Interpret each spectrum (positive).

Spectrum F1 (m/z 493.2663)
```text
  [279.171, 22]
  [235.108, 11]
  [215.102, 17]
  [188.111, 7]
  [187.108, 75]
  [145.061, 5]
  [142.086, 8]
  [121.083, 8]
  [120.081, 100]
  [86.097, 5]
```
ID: Main product ions: 279.171 C15H23N2O3+, 235.108 C12H15N2O3+, 215.102 C9H15N2O4+, 187.108 C8H15N2O3+, 142.086 C7H12NO2+, 120.081 C8H10N+. Ion C24H37N4O7+, likely [M+H]+ of C24H36N4O7; structure open. Estimated probability 0.98. Eluted at 3.6 min.
Candidates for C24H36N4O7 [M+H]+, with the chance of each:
  CC(C)CC(NC(=O)C(Cc1ccccc1)NC(=O)C(NC(=O)C(N)CC(=O)O)C(C)C)C(=O)O (in silico) 7%
  CCC(C)C(NC(=O)C(Cc1ccccc1)NC(=O)C(NC(=O)C(N)CC(=O)O)C(C)C)C(=O)O (in silico) 3%
  not listed 90%

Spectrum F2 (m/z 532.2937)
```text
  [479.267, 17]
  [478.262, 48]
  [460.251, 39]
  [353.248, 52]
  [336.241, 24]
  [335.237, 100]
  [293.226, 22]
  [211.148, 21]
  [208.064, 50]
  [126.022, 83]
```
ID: Assigned ions: 335.237 C24H31O+, 126.022 C2H8NO3S+. Ion C26H46NO8S+, likely [M+H]+ of C26H45NO8S; structure open. Likely class: Steroids and steroid derivatives. Estimated probability 0.94. Eluted at 3.7 min.
Candidates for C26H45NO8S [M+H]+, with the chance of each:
  CC(CCC(=O)NCCS(=O)(=O)O)C1CCC2(O)C3C(O)CC4CC(O)CC(O)C4(C)C3CCC12C 4%
  CC(CCC(=O)NCCS(=O)(=O)O)C1CCC2C3C(O)C(O)C4CC(O)CCC4(C)C3CC(O)C12C (in silico) 3%
  CC(CCC(=O)NCCS(=O)(=O)O)C1C(O)CC2C3C(O)C(O)C4CC(O)CCC4(C)C3CCC21C (in silico) 3%
  not listed 90%

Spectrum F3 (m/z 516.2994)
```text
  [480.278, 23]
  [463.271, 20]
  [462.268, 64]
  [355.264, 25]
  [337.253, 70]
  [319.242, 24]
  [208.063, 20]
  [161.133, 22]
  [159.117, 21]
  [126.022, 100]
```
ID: Main product ions: 337.253 C24H33O+, 126.022 C2H8NO3S+. Ion C26H46NO7S+, likely [M+H]+ of C26H45NO7S; structure open. Likely class: Steroids and steroid derivatives. Estimated probability 0.99. Eluted at 4.0 min.
Candidates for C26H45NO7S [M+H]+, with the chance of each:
  taurohyocholic acid, CC(CCC(=O)NCCS(=O)(=O)O)C1CCC2C3C(O)C(O)C4CC(O)CCC4(C)C3CCC12C 30%
  CC(CCC(=O)NCCS(=O)(=O)O)C1CCC2C3(O)CCC4CC(O)CCC4(C)C3CC(O)C12C 5%
  CC(CCC(=O)NCCS(=O)(=O)O)C1CCC2C3CC(O)C4CC(O)CCC4(C)C3CC(O)C12C 3%
  not listed 62%

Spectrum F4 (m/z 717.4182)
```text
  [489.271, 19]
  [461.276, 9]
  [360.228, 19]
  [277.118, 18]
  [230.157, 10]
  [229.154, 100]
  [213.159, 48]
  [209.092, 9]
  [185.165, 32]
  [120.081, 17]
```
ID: Peaks explained: 229.154 C11H21N2O3+, 213.159 C11H21N2O2+, 185.165 C10H21N2O+. Ion C36H57N6O9+, likely [M+H]+ of C36H56N6O9; structure open. Estimated probability 0.99. Eluted at 4.0 min.

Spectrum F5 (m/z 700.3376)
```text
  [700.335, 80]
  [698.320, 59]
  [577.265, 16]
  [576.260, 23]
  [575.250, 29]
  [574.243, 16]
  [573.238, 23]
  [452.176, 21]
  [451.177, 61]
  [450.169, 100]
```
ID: Not annotated. Eluted at 4.0 min.

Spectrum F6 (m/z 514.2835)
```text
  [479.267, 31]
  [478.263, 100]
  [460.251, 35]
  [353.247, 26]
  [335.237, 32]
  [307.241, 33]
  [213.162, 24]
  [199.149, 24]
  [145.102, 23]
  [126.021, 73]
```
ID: Main product ions: 478.263 C26H40NO5S+, 460.251 C26H38NO4S+, 126.021 C2H8NO3S+. The ion is C26H44NO7S+. Estimated probability 0.95. Eluted at 4.1 min.

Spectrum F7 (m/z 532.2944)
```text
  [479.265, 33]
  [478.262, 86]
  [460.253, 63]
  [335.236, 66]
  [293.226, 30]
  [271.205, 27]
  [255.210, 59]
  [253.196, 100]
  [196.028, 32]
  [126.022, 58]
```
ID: Peaks explained: 478.262 C26H40NO5S+, 460.253 C26H38NO4S+, 335.236 C24H31O+, 253.196 C19H25+, 126.022 C2H8NO3S+. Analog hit: (((3a,7a,12a)-3,7,12-trihydroxy-24-oxocholan-22-en-24-yl)amino)ethanesulfonic acid | CC(C=CC(=O)NCCS(=O)(=O)O)C1CCC2C3C(O)CC4CC(O)CCC4(C)C3CC(O)C12C | [M+H]+ | delta +18.0106 | +H2O. Ion formula C26H46NO8S+. The formula is firmer than the structure. Eluted at 4.1 min.

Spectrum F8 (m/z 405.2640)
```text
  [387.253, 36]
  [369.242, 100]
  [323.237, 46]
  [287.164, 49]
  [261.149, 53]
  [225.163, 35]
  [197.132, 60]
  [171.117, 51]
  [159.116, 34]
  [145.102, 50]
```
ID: Fragments: 369.242 C24H33O3+, 261.149 C16H21O3+, 197.132 C15H17+, 171.117 C13H15+. The ion is C24H37O5+. Likely class: Steroids and steroid derivatives. Estimated probability 1.00. Eluted at 4.3 min.
Candidates, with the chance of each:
  CC(CCC(=O)O)C1CCC2C3C(=CC(=O)C12C)C1(C)CCC(O)CC1CC3O as [M+H]+ 10%
  CC(CC(O)C(=O)O)C1CCC2C3C(=O)CC4CC(O)CCC4(C)C3CC(O)C12C as [M+H-H2O]+ (in silico) 10%
  not listed 80%

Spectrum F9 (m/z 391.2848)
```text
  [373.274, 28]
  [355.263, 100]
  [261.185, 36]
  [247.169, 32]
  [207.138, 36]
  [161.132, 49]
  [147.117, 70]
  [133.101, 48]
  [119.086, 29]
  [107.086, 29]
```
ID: Neutral losses: H4O2 (two waters) to 355.263. [M+H-H2O]+, C24H40O5, C1(C(C)CCC(=O)O)CCC2C3C(O)CC4CC(O)CCC4(C)C3CC(O)C12C, cholic acid [level 2]. Class: Lipids and lipid-like molecules > Steroids and steroid derivatives. Eluted at 4.7 min.

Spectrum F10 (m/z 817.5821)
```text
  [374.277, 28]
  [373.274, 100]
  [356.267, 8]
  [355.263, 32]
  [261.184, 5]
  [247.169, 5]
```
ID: Fragment formulas: 373.274 C24H37O3+, 355.263 C24H35O2+, 261.184 C17H25O2+, 247.169 C16H23O2+. The ion is C48H81O10+. Likely class: Steroids and steroid derivatives. Estimated probability 1.00. Eluted at 4.7 min.
Candidates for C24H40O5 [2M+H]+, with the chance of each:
  cholic acid, CC(CCC(=O)O)C1CCC2C3C(O)CC4CC(O)CCC4(C)C3CC(O)C12C 30%
  1,3,12-Trihydroxycholan-24-oic acid, CC(CCC(=O)O)C1CCC2C3CCC4CC(O)CC(O)C4(C)C3CC(O)C12C 4%
  3alpha,11beta,12beta-Trihydroxy-5beta-cholan-24-oic Acid, CC(CCC(=O)O)C1CCC2C3CCC4CC(O)CCC4(C)C3C(O)C(O)C12C 4%
  6a,12a-Dihydroxylithocholic acid, CC(CCC(=O)O)C1CCC2C3CC(O)C4CC(O)CCC4(C)C3CC(O)C12C 3%
  3a,4b,12a-Trihydroxy-5b-cholanoic acid, CC(CCC(=O)O)C1CCC2C3CCC4C(O)C(O)CCC4(C)C3CC(O)C12C 3%
  not listed 56%

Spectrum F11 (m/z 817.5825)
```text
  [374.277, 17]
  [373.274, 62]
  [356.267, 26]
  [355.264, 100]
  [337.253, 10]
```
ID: Fragments: 373.274 C24H37O3+, 355.264 C24H35O2+, 337.253 C24H33O+. The ion is C48H81O10+. Likely class: Steroids and steroid derivatives. Estimated probability 1.00. Eluted at 4.8 min.
Candidates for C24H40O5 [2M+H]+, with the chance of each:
  cholic acid, CC(CCC(=O)O)C1CCC2C3C(O)CC4CC(O)CCC4(C)C3CC(O)C12C 30%
  not listed 70%

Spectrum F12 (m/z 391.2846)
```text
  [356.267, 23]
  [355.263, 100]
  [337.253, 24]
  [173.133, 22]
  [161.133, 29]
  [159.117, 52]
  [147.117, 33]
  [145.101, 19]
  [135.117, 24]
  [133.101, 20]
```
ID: Assigned ions: 355.263 C24H35O2+, 337.253 C24H33O+, 161.133 C12H17+, 159.117 C12H15+, 147.117 C11H15+, 135.117 C10H15+. Ion C24H39O4+, likely [M+H]+ of C24H38O4; structure open. Likely class: Steroids and steroid derivatives. Estimated probability 0.81. Eluted at 4.8 min.
Candidates, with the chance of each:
  CC(CCC(=O)O)C1CCC2C3CC(=O)C4CC(O)CCC4(C)C3CCC12C as [M+H]+ 16%
  3beta,7beta-Dihydroxychol-5-en-24-oic Acid, CC(CCC(=O)O)C1CCC2C3C(O)C=C4CC(O)CCC4(C)C3CCC12C as [M+H]+ 6%
  Muricholic acid, CC(CCC(=O)O)C1CCC2C3C(O)C(O)C4CC(O)CCC4(C)C3CCC12C as [M+H-H2O]+ 4%
  12alpha-hydroxy-3-oxo-5beta-cholan-24-oate, CC(CCC(=O)O)C1CCC2C3CCC4CC(=O)CCC4(C)C3CC(O)C12C as [M+H]+ 4%
  not listed 70%

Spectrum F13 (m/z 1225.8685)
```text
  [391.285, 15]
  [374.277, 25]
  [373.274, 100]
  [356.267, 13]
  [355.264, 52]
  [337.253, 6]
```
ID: Unknown. Eluted at 4.9 min.

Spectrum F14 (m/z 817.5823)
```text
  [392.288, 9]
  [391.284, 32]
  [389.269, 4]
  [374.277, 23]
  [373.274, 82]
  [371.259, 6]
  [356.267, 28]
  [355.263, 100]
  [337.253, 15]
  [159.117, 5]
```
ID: Fragment formulas: 391.284 C24H39O4+, 373.274 C24H37O3+, 371.259 C24H35O3+, 355.263 C24H35O2+, 337.253 C24H33O+, 159.117 C12H15+. The ion is C48H81O10+. Likely class: Steroids and steroid derivatives. Estimated probability 1.00. Eluted at 4.9 min.

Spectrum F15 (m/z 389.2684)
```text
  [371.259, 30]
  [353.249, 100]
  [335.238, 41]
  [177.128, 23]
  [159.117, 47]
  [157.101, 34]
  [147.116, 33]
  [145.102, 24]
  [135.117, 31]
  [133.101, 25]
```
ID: Fragment formulas: 353.249 C24H33O2+, 335.238 C24H31O+, 159.117 C12H15+, 157.101 C12H13+. The ion is C24H37O4+. Likely class: Steroids and steroid derivatives. Estimated probability 1.00. Eluted at 5.2 min.
Candidates, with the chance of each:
  CC(CCC(=O)O)C1CCC2C3C(=O)C(O)C4CC(O)CCC4(C)C3CCC12C as [M+H-H2O]+ 30%
  9(11),(5beta)-Cholenic acid-3alpha-ol-12-one, CC(CCC(=O)O)C1CCC2C3CCC4CC(O)CCC4(C)C3=CC(=O)C12C as [M+H]+ 7%
  3beta-Hydroxy-11-oxo-5beta-chol-8-en-24-oic Acid, CC(CCC(=O)O)C1CCC2C3=C(C(=O)CC21C)C1(C)CCC(O)CC1CC3 as [M+H]+ 5%
  3,6-Diketocholanic acid, CC(CCC(=O)O)C1CCC2C3CC(=O)C4CC(=O)CCC4(C)C3CCC12C as [M+H]+ 4%
  not listed 54%

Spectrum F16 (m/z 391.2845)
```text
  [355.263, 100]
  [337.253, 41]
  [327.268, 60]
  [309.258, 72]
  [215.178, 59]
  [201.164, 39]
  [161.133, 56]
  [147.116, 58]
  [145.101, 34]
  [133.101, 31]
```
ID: Peaks explained: 355.263 C24H35O2+, 309.258 C23H33+. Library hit: 12-Ketolithocholic acid; C24H38O4; [M+H]+; CC(CCC(=O)O)C1CCC2C3CCC4CC(O)CCC4(C)C3CC(=O)C12C. Eluted at 5.5 min.

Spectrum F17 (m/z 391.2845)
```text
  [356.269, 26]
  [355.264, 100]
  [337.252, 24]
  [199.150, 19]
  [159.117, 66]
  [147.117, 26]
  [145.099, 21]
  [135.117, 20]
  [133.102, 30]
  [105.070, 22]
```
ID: Fragments: 355.264 C24H35O2+, 159.117 C12H15+, 133.102 C10H13+. [M+H-H2O]+ of C24H40O5: cholic acid, CC(CCC(=O)O)C1CCC2C3C(O)CC4CC(O)CCC4(C)C3CC(O)C12C, or an isomer much like it. Likely class: Steroids and steroid derivatives. Estimated probability 0.94. Eluted at 5.5 min.
Candidates, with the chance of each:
  3alpha,12alpha-Dihydroxy-5beta-chol-8-en-24-oic Acid, CC(CCC(=O)O)C1CCC2C3=C(CC(O)C21C)C1(C)CCC(O)CC1CC3 as [M+H]+ 16%
  cholic acid, CC(CCC(=O)O)C1CCC2C3C(O)CC4CC(O)CCC4(C)C3CC(O)C12C as [M+H-H2O]+ 10%
  avicholic acid, CC(CCC(=O)O)C1C(O)CC2C3C(O)CC4CC(O)CCC4(C)C3CCC21C as [M+H-H2O]+ 3%
  not listed 71%

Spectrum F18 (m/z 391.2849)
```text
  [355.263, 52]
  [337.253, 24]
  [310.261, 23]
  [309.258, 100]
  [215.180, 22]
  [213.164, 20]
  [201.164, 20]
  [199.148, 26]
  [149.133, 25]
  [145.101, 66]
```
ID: The precursor loses H4O2 (two waters) to 355.263. Level 2: 12-Ketolithocholic acid | C24H38O4 | [M+H]+ | CC(CCC(=O)O)C1CCC2C3CCC4CC(O)CCC4(C)C3CC(=O)C12C. Eluted at 5.7 min.

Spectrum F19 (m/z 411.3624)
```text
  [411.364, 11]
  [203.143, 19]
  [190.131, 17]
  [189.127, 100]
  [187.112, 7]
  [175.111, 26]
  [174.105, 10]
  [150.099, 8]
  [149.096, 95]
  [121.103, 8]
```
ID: Fragments: 189.127 C13H17O+, 149.096 C10H13O+. The ion is C29H47O+. Likely class: Prenol lipids. Estimated probability 0.99. Eluted at 6.5 min.

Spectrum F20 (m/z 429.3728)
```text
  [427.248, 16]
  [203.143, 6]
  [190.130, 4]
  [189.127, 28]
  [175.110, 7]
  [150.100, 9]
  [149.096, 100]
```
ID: The ion is C29H49O2+. Likely class: Prenol lipids. Estimated probability 1.00. Eluted at 6.5 min.
Candidates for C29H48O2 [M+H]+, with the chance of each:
  CC(C)=CCCC(C)CCCC(C)CCCC1(C)CCc2c(C)c(O)c(C)c(C)c2O1 9%
  Cc1cc(C)c2c(c1C)OC(C)(CCCC(C)CCCC(C)CCCC1(C)CO1)CC2 (in silico) 6%
  Cc1cc(C)c2c(c1C)OC(C)(CCCC(C)CCCC(C)CCCC(C)C=O)CC2 (in silico) 4%
  not listed 81%

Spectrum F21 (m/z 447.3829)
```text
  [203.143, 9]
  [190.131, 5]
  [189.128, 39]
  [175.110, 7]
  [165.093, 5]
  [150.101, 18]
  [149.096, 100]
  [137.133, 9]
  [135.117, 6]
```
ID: Assigned ions: 189.128 C13H17O+, 149.096 C10H13O+, 137.133 C10H17+. Ion C29H51O3+, likely [M+H]+ of C29H50O3; structure open. Estimated probability 0.95. Eluted at 6.7 min.
Candidates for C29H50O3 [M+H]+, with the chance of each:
  13-hydroxy-alpha-tocopherol, Cc1c(C)c2c(c(C)c1O)CCC(C)(CCCC(C)CCCC(C)CCCC(C)CO)O2 7%
  Cc1c(C)c2c(c(C)c1O)CCC(C)(CCCC(C)CCCC(C)CCCC(C)(C)O)O2 5%
  Tocopherylquinone, CC1=C(C)C(=O)C(CCC(C)(O)CCCC(C)CCCC(C)CCCC(C)C)=C(C)C1=O 3%
  not listed 85%

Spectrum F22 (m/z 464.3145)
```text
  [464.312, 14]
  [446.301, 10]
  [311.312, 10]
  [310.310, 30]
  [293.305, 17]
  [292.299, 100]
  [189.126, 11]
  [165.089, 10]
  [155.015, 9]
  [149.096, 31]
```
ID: Main product ions: 310.310 C20H40NO+, 292.299 C20H38N+, 149.096 C10H13O+. Ion C23H47NO6P+, likely [M+H]+ of C23H46NO6P; structure open. Estimated probability 0.95. Eluted at 6.8 min.
Candidates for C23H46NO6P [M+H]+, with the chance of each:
  CCCCCC=CCC=CCCCCCCCCNCCOP(=O)(O)OCC(O)CO (in silico) 14%
  not listed 86%

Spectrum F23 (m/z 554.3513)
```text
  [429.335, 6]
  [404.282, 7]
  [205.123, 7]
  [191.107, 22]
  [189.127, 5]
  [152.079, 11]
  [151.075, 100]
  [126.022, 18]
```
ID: Assigned ions: 191.107 C12H15O2+, 151.075 C9H11O2+, 126.022 C2H8NO3S+. Ion C30H52NO6S+, likely [M+H]+ of C30H51NO6S; structure open. Likely class: Prenol lipids. Estimated probability 0.99. Eluted at 6.8 min.
Candidates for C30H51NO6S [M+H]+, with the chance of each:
  Cc1c(O)cc2c(c1C)OC(C)(CCCC(C)CCCC(C)CCCC(C)C(=O)NCCS(=O)(=O)O)CC2 (in silico) 21%
  not listed 79%

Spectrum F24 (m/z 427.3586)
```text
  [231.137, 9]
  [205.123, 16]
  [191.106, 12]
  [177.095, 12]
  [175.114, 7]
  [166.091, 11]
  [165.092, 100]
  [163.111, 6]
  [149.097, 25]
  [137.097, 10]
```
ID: Peaks explained: 231.137 C15H19O2+, 205.123 C13H17O2+, 191.106 C12H15O2+, 165.092 C10H13O2+, 149.097 C10H13O+, 137.097 C9H13O+. The ion is C29H47O2+. Likely class: Prenol lipids. Estimated probability 0.94. Eluted at 8.3 min.
Candidates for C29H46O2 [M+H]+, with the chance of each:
  CC(C)=CCCC(C)=CCCC(C)CCCC1(C)CCc2c(C)c(O)c(C)c(C)c2O1 48%
  not listed 52%

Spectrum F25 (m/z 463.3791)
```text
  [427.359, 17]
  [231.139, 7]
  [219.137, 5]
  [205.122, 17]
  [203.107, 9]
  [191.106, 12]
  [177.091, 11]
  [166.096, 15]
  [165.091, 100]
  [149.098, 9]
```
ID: Main product ions: 427.359 C29H47O2+, 205.122 C13H17O2+, 203.107 C13H15O2+, 191.106 C12H15O2+, 177.091 C11H13O2+, 165.091 C10H13O2+. Ion C29H51O4+, likely [M+H]+ of C29H50O4; structure open. Estimated probability 0.97. Eluted at 8.3 min.
Candidates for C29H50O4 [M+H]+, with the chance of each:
  Cc1c(C)c2c(c(C)c1O)CCC(C)(CCCC(C)CCCC(C)(O)CCCC(C)(C)O)O2 22%
  Cc1c(C)c2c(c(C)c1O)CCC(C)(CCCC(C)CC(O)CC(C)CCCC(C)(C)O)O2 5%
  CC1=C(C)C(=O)C(CCC(C)(O)CCCC(C)CCCC(C)CCCC(C)CO)=C(C)C1=O 4%
  not listed 69%

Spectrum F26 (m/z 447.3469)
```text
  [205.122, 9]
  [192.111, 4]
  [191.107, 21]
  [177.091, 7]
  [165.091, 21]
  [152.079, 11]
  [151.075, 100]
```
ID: The ion is C28H47O4+. Likely class: Prenol lipids. Estimated probability 1.00. Eluted at 8.4 min.

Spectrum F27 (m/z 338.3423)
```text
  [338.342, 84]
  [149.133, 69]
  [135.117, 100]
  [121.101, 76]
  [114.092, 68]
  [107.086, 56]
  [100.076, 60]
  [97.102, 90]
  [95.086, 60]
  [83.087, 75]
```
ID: Fragments: 149.133 C11H17+, 135.117 C10H15+, 121.101 C9H13+, 114.092 C6H12NO+, 97.102 C7H13+, 95.086 C7H11+. The ion is C22H44NO+. Likely class: Fatty Acyls. Estimated probability 1.00. Eluted at 9.2 min.

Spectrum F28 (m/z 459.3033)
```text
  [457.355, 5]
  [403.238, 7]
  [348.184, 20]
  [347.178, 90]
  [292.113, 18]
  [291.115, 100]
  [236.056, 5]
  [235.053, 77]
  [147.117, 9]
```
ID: Peaks explained: 347.178 C20H28O3P+, 291.115 C16H20O3P+, 235.053 C12H12O3P+, 147.117 C11H15+. Ion C28H44O3P+, likely [M+H]+ of C28H43O3P; structure open. Likely class: Benzene and substituted derivatives. Estimated probability 0.91. Eluted at 9.4 min.
Candidates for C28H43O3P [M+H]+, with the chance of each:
  bis(2,4-ditert-butylphenyl) hydrogen phosphite, CC(C)(C)c1ccc(OP(O)Oc2ccc(C(C)(C)C)cc2C(C)(C)C)c(C(C)(C)C)c1 49%
  bis(3,5-ditert-butylphenyl) hydrogen phosphite, CC(C)(C)c1cc(OP(O)Oc2cc(C(C)(C)C)cc(C(C)(C)C)c2)cc(C(C)(C)C)c1 3%
  bis(3,4-ditert-butylphenyl) hydrogen phosphite, CC(C)(C)c1ccc(OP(O)Oc2ccc(C(C)(C)C)c(C(C)(C)C)c2)cc1C(C)(C)C 3%
  not listed 45%

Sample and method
Sample origin: Mus musculus
Instrument: impact
Preparation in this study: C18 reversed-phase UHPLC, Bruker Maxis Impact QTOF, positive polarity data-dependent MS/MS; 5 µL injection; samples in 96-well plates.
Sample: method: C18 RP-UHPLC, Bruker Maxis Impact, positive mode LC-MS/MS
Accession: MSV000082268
